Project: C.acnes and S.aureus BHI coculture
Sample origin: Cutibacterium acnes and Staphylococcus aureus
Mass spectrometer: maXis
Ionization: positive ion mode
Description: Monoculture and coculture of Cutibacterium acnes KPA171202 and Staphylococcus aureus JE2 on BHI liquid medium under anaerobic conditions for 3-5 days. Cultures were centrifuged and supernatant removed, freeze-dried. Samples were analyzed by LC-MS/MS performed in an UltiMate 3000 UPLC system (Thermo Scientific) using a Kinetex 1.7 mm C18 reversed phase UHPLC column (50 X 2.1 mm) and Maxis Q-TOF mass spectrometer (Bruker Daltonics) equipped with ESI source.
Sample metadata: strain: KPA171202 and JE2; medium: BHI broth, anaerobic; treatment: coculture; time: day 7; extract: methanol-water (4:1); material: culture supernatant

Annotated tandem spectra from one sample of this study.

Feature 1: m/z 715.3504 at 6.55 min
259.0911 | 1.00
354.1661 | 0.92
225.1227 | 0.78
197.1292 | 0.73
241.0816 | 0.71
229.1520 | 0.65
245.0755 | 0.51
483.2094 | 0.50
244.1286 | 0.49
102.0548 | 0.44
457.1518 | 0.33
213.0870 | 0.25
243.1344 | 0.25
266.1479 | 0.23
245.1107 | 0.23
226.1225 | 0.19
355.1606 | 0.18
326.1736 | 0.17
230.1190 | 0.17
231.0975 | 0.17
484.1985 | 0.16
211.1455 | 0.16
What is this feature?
Formula C38H44F2N8O4 ([M+H]+), rings plus double bonds: 20. No structure assigned.
Assigned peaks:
m/z 102.0548 C4H8NO2+
m/z 197.1292 C7H18FN2O3+
m/z 230.1190 C8H18F2NO4+
m/z 266.1479 C13H20N3O3+

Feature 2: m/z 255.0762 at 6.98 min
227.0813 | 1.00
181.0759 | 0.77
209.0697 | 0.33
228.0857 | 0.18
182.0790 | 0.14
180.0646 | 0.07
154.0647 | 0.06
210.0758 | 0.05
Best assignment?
C14H11N2O3+; most likely C14H10N2O3 as [M+H]+. No structure assigned.
Candidates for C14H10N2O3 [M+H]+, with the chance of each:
9H-Pyrido(3,4-b)indole-3-carboxylic acid, 1-acetyl-, CC(=O)c1nc(C(=O)O)cc2c1[nH]c1ccccc12 15%
O=C(O)c1cc2c([nH]c3ccccc32)c(C=CO)n1 (in silico) 10%
something else 75%
Assigned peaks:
m/z 154.0647 C11H8N+
m/z 181.0759 C12H9N2+
m/z 209.0697 C13H9N2O+
m/z 227.0813 C13H11N2O2+

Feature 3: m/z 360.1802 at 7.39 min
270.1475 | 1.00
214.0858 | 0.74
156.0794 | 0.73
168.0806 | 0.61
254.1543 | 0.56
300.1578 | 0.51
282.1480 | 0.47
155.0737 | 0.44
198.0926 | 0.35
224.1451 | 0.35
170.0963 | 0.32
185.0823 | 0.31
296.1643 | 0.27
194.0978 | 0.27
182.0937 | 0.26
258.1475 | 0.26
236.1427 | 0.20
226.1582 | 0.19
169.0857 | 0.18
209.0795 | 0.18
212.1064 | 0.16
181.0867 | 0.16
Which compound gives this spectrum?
C20H26NO5+; most likely C20H25NO5 as [M+H]+. No structure assigned.
Assigned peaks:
m/z 156.0794 C11H10N+
m/z 168.0806 C12H10N+
m/z 170.0963 C12H12N+
m/z 182.0937 C10H14O3+•
m/z 185.0823 C12H11NO+•
m/z 209.0795 C11H13O4+
m/z 212.1064 C14H14NO+
m/z 214.0858 C13H12NO2+
m/z 226.1582 C16H20N+
m/z 236.1427 C17H18N+
m/z 258.1475 C16H20NO2+
m/z 270.1475 C17H20NO2+
m/z 282.1480 C18H20NO2+
m/z 296.1643 C19H22NO2+
m/z 300.1578 C18H22NO3+

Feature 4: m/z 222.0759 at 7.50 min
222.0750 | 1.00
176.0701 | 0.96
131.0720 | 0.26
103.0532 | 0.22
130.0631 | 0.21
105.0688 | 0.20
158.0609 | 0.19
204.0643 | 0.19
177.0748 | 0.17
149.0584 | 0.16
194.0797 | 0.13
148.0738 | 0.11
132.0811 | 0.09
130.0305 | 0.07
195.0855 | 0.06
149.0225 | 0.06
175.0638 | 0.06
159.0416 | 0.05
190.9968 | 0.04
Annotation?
C11H12NO4+; most likely C11H11NO4 as [M+H]+. No structure assigned.
Assigned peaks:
m/z 103.0532 C8H7+
m/z 105.0688 C8H9+
m/z 131.0720 C9H9N+•
m/z 132.0811 C9H10N+
m/z 149.0225 C8H5O3+
m/z 149.0584 C9H9O2+
m/z 176.0701 C10H10NO2+
m/z 194.0797 C10H12NO3+
m/z 204.0643 C11H10NO3+
m/z 222.0750 C11H12NO4+ precursor

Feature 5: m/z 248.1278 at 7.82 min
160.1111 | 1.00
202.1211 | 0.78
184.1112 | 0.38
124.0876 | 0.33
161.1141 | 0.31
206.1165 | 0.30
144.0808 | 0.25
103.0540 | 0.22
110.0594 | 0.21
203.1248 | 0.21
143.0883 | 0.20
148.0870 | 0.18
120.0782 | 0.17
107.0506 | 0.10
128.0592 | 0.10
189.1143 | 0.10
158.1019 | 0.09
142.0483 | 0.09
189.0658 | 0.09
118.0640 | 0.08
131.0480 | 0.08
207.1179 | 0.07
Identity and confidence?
C14H18NO3+; most likely C14H17NO3 as [M+H]+. No structure assigned. Class: Carboxylic acids and derivatives.
Candidates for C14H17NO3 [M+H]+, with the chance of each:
2-(4-oxopent-2-en-2-ylamino)-3-phenylpropanoic acid, CC(=O)C=C(C)NC(Cc1ccccc1)C(=O)O 45%
something else 55%
Assigned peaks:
m/z 103.0540 C8H7+
m/z 110.0594 C6H8NO+
m/z 118.0640 C8H8N+
m/z 131.0480 C9H7O+
m/z 142.0483 C6H8NO3+
m/z 144.0808 C10H10N+
m/z 148.0870 C10H12O+•
m/z 160.1111 C11H14N+
m/z 184.1112 C13H14N+
m/z 202.1211 C13H16NO+
m/z 206.1165 C12H16NO2+

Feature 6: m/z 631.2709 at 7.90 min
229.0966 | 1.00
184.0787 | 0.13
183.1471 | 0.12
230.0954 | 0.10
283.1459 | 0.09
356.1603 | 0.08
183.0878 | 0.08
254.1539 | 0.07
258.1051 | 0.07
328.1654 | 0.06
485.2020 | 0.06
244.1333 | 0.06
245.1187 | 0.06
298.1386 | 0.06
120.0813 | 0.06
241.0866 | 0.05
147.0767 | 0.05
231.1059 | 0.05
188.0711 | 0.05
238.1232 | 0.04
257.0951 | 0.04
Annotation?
No annotation.

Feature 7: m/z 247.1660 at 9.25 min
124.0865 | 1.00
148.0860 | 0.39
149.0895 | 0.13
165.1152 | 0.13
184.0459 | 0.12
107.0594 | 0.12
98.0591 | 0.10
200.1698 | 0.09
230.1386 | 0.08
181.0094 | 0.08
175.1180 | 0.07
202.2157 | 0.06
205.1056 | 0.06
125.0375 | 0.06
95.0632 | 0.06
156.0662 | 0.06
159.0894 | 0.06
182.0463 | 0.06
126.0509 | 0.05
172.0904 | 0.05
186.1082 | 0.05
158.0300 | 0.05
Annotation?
The ion is C12H19N6+.
Assigned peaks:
m/z 107.0594 C6H7N2+
m/z 124.0865 C6H10N3+
m/z 148.0860 C8H10N3+
m/z 230.1386 C12H16N5+
